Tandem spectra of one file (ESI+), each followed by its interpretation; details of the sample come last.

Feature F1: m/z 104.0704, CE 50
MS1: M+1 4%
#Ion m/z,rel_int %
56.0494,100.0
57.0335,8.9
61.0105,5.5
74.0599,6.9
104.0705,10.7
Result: The ion is C4H10NO2+. Estimated probability 1.00. Retention time: 9.2 min.
Assigned peaks: 56.0494: C3H6N+ (loss of CH4O2) | 57.0335: C3H5O+ (loss of CH5NO) | 74.0599: C3H8NO+ (loss of CH2O) | 104.0705: C4H10NO2+ precursor

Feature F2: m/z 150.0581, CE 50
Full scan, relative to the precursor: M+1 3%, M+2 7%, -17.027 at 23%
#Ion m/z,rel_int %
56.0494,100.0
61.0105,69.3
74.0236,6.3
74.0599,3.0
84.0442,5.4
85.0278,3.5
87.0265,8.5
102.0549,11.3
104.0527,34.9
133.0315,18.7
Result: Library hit: Methionine; C5H11NO2S; [M+H]+; CSCCC(N)C(=O)O. Belongs to Carboxylic acids and derivatives. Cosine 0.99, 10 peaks. Retention time: 9.2 min.
Assigned peaks: 56.0494: C3H6N+ (loss of C2H6O2S) | 61.0105: C2H5S+ (loss of C3H7NO2) | 74.0236: C2H4NO2+ (loss of C3H8S) | 74.0599: C3H8NO+ (loss of C2H4OS) | 84.0442: C4H6NO+ (loss of CH6OS) | 85.0278: C4H5O2+ (loss of CH7NS) | 87.0265: C4H7S+ (loss of CH5NO2) | 102.0549: C4H8NO2+ (loss of CH4S) | 104.0527: C4H10NS+ (loss of CH2O2) | 133.0315: C5H9O2S+ (loss of NH3)

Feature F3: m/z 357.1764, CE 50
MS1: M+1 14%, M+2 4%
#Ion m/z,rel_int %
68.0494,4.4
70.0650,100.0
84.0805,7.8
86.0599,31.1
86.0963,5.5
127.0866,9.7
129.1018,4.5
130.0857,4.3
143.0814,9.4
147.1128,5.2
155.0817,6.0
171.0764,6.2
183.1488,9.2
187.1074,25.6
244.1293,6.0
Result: C15H25N4O6+; most likely C15H24N4O6 as [M+H]+. No structure assigned. Estimated probability 1.00. Retention time: 9.2 min.
Assigned peaks: 68.0494: C4H6N+ | 70.0650: C4H8N+ | 84.0805: C5H10N+ | 86.0599: C4H8NO+ | 86.0963: C5H12N+ | 127.0866: C6H11N2O+ | 129.1018: C6H13N2O+ | 130.0857: C6H12NO2+ | 143.0814: C6H11N2O2+ | 147.1128: C6H15N2O2+ | 155.0817: C7H11N2O2+ | 171.0764: C7H11N2O3+ (loss of C8H14N2O3) | 183.1488: C10H19N2O+ (loss of C5H6N2O5) | 187.1074: C8H15N2O3+ (loss of C7H10N2O3) | 244.1293: C10H18N3O4+ (loss of C5H7NO2)
Ranked candidates for C15H24N4O6 [M+H]+: CC(NC(=O)C1CCCN1C(=O)CNC(=O)C1CC(O)CN1)C(=O)O (in silico), p=18% | something else, p=82%

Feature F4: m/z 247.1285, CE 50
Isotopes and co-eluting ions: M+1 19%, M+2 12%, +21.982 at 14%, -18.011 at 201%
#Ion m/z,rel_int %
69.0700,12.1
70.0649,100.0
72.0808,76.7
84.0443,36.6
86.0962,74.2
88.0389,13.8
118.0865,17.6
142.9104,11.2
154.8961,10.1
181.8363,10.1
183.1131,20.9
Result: C10H19N2O5+; most likely C10H18N2O5 as [M+H]+. No structure assigned. Class: Carboxylic acids and derivatives. Estimated probability 0.98. Retention time: 9.2 min.
Assigned peaks: 69.0700: C5H9+ (loss of C5H10N2O5) | 70.0649: C4H8N+ (loss of C6H11NO5) | 72.0808: C4H10N+ (loss of C6H9NO5) | 84.0443: C4H6NO+ (loss of C6H13NO4) | 86.0962: C5H12N+ (loss of C5H7NO5) | 88.0389: C3H6NO2+ (loss of C7H13NO3) | 118.0865: C5H12NO2+ (loss of C5H7NO3) | 183.1131: C9H15N2O2+ (loss of CH2O2 + H2O)
Ranked candidates for C10H18N2O5 [M+H]+: H-glu-val-oh, CC(C)C(NC(=O)C(N)CCC(=O)O)C(=O)O, p=41% | gamma-glutamylvaline, CC(C)C(NC(=O)CCC(N)C(=O)O)C(=O)O, p=10% | something else, p=49%

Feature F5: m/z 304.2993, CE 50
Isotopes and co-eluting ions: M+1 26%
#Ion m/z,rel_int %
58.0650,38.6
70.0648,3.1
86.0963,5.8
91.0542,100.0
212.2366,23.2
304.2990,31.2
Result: The ion is C21H38N+. Class: Benzene and substituted derivatives. Estimated probability 1.00. Retention time: 9.2 min.
Assigned peaks: 58.0650: C3H8N+ | 86.0963: C5H12N+ | 91.0542: C7H7+ | 212.2366: C14H30N+ (loss of C7H8) | 304.2990: C21H38N+ precursor

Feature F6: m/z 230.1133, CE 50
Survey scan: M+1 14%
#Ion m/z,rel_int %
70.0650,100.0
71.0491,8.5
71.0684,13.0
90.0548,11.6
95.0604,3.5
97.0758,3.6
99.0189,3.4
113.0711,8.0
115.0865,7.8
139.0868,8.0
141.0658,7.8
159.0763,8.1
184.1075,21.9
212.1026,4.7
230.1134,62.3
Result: The ion is C9H16N3O4+. Class: Carboxylic acids and derivatives. Estimated probability 0.99. Retention time: 9.2 min.
Assigned peaks: 70.0650: C4H8N+ (loss of C5H8N2O4) | 71.0491: C4H7O+ (loss of C5H9N3O3) | 90.0548: C3H8NO2+ (loss of C6H8N2O2) | 113.0711: C5H9N2O+ (loss of C4H7NO3) | 115.0865: C5H11N2O+ (loss of C4H5NO3) | 139.0868: C7H11N2O+ (loss of C2H5NO3) | 141.0658: C6H9N2O2+ (loss of C3H7NO2) | 159.0763: C6H11N2O3+ (loss of C3H5NO) | 184.1075: C8H14N3O2+ (loss of CH2O2) | 212.1026: C9H14N3O3+ (loss of H2O) | 230.1134: C9H16N3O4+ precursor

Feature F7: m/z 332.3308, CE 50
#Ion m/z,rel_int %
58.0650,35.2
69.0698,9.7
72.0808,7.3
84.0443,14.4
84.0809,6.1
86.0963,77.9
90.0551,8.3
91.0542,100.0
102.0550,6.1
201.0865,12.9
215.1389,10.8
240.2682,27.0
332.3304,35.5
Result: Benzyl-dimethyl-tetradecylammonium, CCCCCCCCCCCCCC[N+](C)(C)Cc1ccccc1 or a close isomer (C23H42N, [M]+). Class: Benzene and substituted derivatives. Estimated probability 0.93. Retention time: 9.2 min.
Assigned peaks: 58.0650: C3H8N+ | 69.0698: C5H9+ | 72.0808: C4H10N+ | 84.0809: C5H10N+ | 86.0963: C5H12N+ | 91.0542: C7H7+ | 240.2682: C16H34N+ (loss of C7H8) | 332.3304: C23H42N+ precursor
Ranked candidates for C23H42N [M]+: Benzyl-dimethyl-tetradecylammonium, CCCCCCCCCCCCCC[N+](C)(C)Cc1ccccc1, p=93% | something else, p=7%

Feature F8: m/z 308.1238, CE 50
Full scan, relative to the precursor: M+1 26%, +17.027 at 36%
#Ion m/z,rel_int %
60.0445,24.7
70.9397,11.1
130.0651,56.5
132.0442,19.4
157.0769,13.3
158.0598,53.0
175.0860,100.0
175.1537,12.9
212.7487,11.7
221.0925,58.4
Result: C14H18N3O5+; most likely C14H17N3O5 as [M+H]+. No structure assigned. Class: Carboxylic acids and derivatives. Estimated probability 0.99. Retention time: 9.2 min.
Assigned peaks: 60.0445: C2H6NO+ | 130.0651: C9H8N+ (loss of C5H10N2O5) | 132.0442: C8H6NO+ (loss of C6H12N2O4) | 157.0769: C10H9N2+ (loss of C4H9NO5) | 158.0598: C10H8NO+ (loss of C4H10N2O4) | 175.0860: C10H11N2O+ (loss of C4H7NO4) | 221.0925: C11H13N2O3+ (loss of C3H5NO2)
Ranked candidates for C14H17N3O5 [M+H]+: NC(CO)C(=O)NC(CC1C(=O)Nc2ccccc21)C(=O)O (in silico), p=12% | NC(CC1C(=O)Nc2ccccc21)C(=O)NC(CO)C(=O)O (in silico), p=5% | something else, p=83%

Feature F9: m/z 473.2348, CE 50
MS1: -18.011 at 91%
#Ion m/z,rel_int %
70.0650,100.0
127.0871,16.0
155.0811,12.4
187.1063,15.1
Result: The ion is C19H33N6O8+. This ion alone may not settle the call. Estimated probability 0.97. Retention time: 9.2 min.
Assigned peaks: 70.0650: C4H8N+ | 127.0871: C6H11N2O+ | 155.0811: C7H11N2O2+

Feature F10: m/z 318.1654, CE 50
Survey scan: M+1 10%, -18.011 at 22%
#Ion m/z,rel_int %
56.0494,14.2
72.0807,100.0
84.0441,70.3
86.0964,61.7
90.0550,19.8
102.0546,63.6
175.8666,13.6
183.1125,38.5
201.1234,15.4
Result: C13H24N3O6+; most likely C13H23N3O6 as [M+H]+. No structure assigned. Estimated probability 0.99. Retention time: 9.2 min.
Assigned peaks: 56.0494: C3H6N+ | 72.0807: C4H10N+ | 84.0441: C4H6NO+ | 86.0964: C5H12N+ | 90.0550: C3H8NO2+ | 102.0546: C4H8NO2+ | 183.1125: C9H15N2O2+ (loss of C4H9NO4) | 201.1234: C9H17N2O3+ (loss of C4H7NO3)
Ranked candidates for C13H23N3O6 [M+H]+: Glu-Val-Ala, CC(NC(=O)C(NC(=O)C(N)CCC(=O)O)C(C)C)C(=O)O, p=22% | something else, p=78%

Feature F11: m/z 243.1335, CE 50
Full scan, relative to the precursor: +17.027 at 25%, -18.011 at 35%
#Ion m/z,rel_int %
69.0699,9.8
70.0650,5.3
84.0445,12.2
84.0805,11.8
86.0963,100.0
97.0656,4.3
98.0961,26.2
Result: The ion is C11H19N2O4+. Class: Carboxylic acids and derivatives. Estimated probability 1.00. Retention time: 9.2 min.
Assigned peaks: 69.0699: C5H9+ (loss of C6H10N2O4) | 70.0650: C4H8N+ (loss of C7H11NO4) | 84.0445: C4H6NO+ (loss of C7H13NO3) | 84.0805: C5H10N+ (loss of C6H9NO4) | 86.0963: C5H12N+ (loss of C6H7NO4) | 97.0656: C6H9O+ (loss of C5H10N2O3) | 98.0961: C6H12N+ (loss of C5H7NO4)

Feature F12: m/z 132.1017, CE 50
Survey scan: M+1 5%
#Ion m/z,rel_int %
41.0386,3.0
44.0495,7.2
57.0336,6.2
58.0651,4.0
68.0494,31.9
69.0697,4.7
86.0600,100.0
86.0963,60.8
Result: The ion is C6H14NO2+. Class: Carboxylic acids and derivatives. Possibly formed in the source. Estimated probability 1.00. Retention time: 9.2 min.
Assigned peaks: 44.0495: C2H6N+ (loss of C4H8O2) | 57.0336: C3H5O+ (loss of C3H9NO) | 68.0494: C4H6N+ (loss of C2H8O2) | 69.0697: C5H9+ (loss of CH5NO2) | 86.0600: C4H8NO+ (loss of C2H6O) | 86.0963: C5H12N+ (loss of CH2O2)

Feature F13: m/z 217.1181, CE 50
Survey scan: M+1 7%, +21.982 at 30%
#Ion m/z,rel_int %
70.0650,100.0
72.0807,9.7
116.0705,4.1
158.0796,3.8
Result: C9H17N2O4+; most likely C9H16N2O4 as [M+H]+. No structure assigned. Class: Carboxylic acids and derivatives. Estimated probability 0.99. Retention time: 9.2 min.
Assigned peaks: 70.0650: C4H8N+ (loss of C5H9NO4) | 72.0807: C4H10N+ (loss of C5H7NO4) | 116.0705: C5H10NO2+ (loss of C4H7NO2)
Ranked candidates for C9H16N2O4 [M+H]+: prolylthreonine, CC(O)C(NC(=O)C1CCCN1)C(=O)O, p=47% | H-thr-pro-oh, CC(O)C(N)C(=O)N1CCCC1C(=O)O, p=4% | something else, p=49%

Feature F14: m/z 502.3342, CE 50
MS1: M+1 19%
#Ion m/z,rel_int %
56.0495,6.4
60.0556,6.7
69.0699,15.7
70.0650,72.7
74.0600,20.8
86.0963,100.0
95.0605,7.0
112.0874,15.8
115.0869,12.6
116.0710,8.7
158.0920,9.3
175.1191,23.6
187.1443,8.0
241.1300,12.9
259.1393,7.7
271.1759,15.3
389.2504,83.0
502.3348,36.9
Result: C22H44N7O6+; most likely C22H43N7O6 as [M+H]+. No structure assigned. Estimated probability 0.99. Retention time: 9.2 min.
Assigned peaks: 56.0495: C3H6N+ | 69.0699: C5H9+ | 70.0650: C4H8N+ | 74.0600: C3H8NO+ | 86.0963: C5H12N+ | 95.0605: C5H7N2+ | 112.0874: C5H10N3+ | 115.0869: C5H11N2O+ | 116.0710: C5H10NO2+ | 158.0920: C6H12N3O2+ | 175.1191: C6H15N4O2+ | 187.1443: C9H19N2O2+ | 241.1300: C10H17N4O3+ | 259.1393: C10H19N4O4+ | 271.1759: C12H23N4O3+ | 389.2504: C16H33N6O5+ (loss of C6H11NO) | 502.3348: C22H44N7O6+ precursor

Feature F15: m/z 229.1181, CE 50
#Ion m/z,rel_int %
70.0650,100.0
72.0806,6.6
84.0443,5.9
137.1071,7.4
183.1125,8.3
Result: C10H17N2O4+; most likely C10H16N2O4 as [M+H]+. No structure assigned. Class: Carboxylic acids and derivatives. Estimated probability 0.95. Retention time: 9.2 min.
Assigned peaks: 70.0650: C4H8N+ (loss of C6H9NO4) | 72.0806: C4H10N+ (loss of C6H7NO4) | 84.0443: C4H6NO+ (loss of C6H11NO3) | 137.1071: C8H13N2+ (loss of C2H4O4) | 183.1125: C9H15N2O2+ (loss of CH2O2)

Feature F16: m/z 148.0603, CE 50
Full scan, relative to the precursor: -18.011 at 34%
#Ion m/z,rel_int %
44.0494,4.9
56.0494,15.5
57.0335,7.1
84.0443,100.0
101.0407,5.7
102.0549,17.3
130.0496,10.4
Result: [M+H]+ of C5H9NO4: glutamic acid, NC(CCC(=O)O)C(=O)O. Class: Carboxylic acids and derivatives. Estimated probability 0.91. Retention time: 9.2 min.
Assigned peaks: 44.0494: C2H6N+ (loss of C3H4O4) | 56.0494: C3H6N+ (loss of C2H4O4) | 57.0335: C3H5O+ (loss of C2H5NO3) | 84.0443: C4H6NO+ (loss of CH2O2 + H2O) | 102.0549: C4H8NO2+ (loss of CH2O2) | 130.0496: C5H8NO3+ (loss of H2O)
Ranked candidates for C5H9NO4 [M+H]+: glutamic acid, NC(CCC(=O)O)C(=O)O, p=91% | something else, p=9%

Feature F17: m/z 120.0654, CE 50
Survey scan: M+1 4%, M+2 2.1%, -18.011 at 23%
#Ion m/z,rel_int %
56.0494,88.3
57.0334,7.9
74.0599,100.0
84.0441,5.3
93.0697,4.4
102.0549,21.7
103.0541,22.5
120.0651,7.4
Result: C4H10NO3+; most likely C4H9NO3 as [M+H]+. No structure assigned. Class: Carboxylic acids and derivatives. Estimated probability 0.99. Retention time: 9.2 min.
Assigned peaks: 56.0494: C3H6N+ (loss of CH2O2 + H2O) | 57.0334: C3H5O+ (loss of CH5NO2) | 74.0599: C3H8NO+ (loss of CH2O2) | 84.0441: C4H6NO+ (loss of 2 H2O) | 102.0549: C4H8NO2+ (loss of H2O) | 120.0651: C4H10NO3+ precursor
Ranked candidates for C4H9NO3 [M+H]+: threonine, CC(O)C(N)C(=O)O, p=16% | something else, p=84%

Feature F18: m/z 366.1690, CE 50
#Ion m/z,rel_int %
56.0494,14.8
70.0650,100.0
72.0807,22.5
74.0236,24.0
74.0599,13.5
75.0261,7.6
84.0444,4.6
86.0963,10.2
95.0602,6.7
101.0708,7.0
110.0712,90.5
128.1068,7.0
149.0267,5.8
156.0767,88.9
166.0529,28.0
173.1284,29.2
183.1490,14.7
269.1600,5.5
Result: C14H28N3O6S+; most likely C14H27N3O6S as [M+H]+. No structure assigned. Class: Polypeptides. Estimated probability 0.99. Retention time: 9.2 min.
Assigned peaks: 56.0494: C3H6N+ | 70.0650: C4H8N+ | 72.0807: C4H10N+ | 74.0236: C2H4NO2+ | 74.0599: C3H8NO+ | 84.0444: C4H6NO+ | 86.0963: C5H12N+ | 95.0602: C5H7N2+ | 101.0708: C4H9N2O+ | 110.0712: C5H8N3+ | 128.1068: C7H14NO+ | 149.0267: C5H9O3S+ | 156.0767: C6H10N3O2+ | 166.0529: C5H12NO3S+ | 173.1284: C8H17N2O2+ (loss of C6H11NO4S) | 183.1490: C10H19N2O+ (loss of C4H9NO5S)
Ranked candidates for C14H27N3O6S [M+H]+: CC(C)C(NC(=O)C(N)C(C)O)C(=O)NC(CCS(C)=O)C(=O)O (in silico), p=18% | something else, p=82%

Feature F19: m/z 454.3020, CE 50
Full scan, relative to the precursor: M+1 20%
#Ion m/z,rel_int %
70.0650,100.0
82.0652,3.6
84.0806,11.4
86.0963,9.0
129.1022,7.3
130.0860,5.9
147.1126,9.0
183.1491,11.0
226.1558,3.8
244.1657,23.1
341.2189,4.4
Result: C22H40N5O5+; most likely C22H39N5O5 as [M+H]+. No structure assigned. Class: Polypeptides. Estimated probability 0.99. Retention time: 9.2 min.
Assigned peaks: 70.0650: C4H8N+ | 84.0806: C5H10N+ | 86.0963: C5H12N+ | 129.1022: C6H13N2O+ | 130.0860: C6H12NO2+ | 147.1126: C6H15N2O2+ | 183.1491: C10H19N2O+ | 244.1657: C11H22N3O3+ | 341.2189: C16H29N4O4+ (loss of C6H11NO)
Ranked candidates for C22H39N5O5 [M+H]+: CCC(C)C(N)C(=O)N1CCCC1C(=O)N1CCCC1C(=O)NC(CCCCN)C(=O)O (in silico), p=20% | something else, p=80%

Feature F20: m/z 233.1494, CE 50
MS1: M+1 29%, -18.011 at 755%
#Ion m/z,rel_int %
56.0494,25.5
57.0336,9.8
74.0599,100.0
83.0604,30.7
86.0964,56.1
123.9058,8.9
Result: Unknown. Retention time: 9.2 min.

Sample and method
Sample origin: Escherichia coli
Mass spectrometer: Thermo Orbitrap Exploris 240
Sample: strain: clinical isolate; material: culture supernatant; dose: 4x MIC; time: 2 h
Dataset: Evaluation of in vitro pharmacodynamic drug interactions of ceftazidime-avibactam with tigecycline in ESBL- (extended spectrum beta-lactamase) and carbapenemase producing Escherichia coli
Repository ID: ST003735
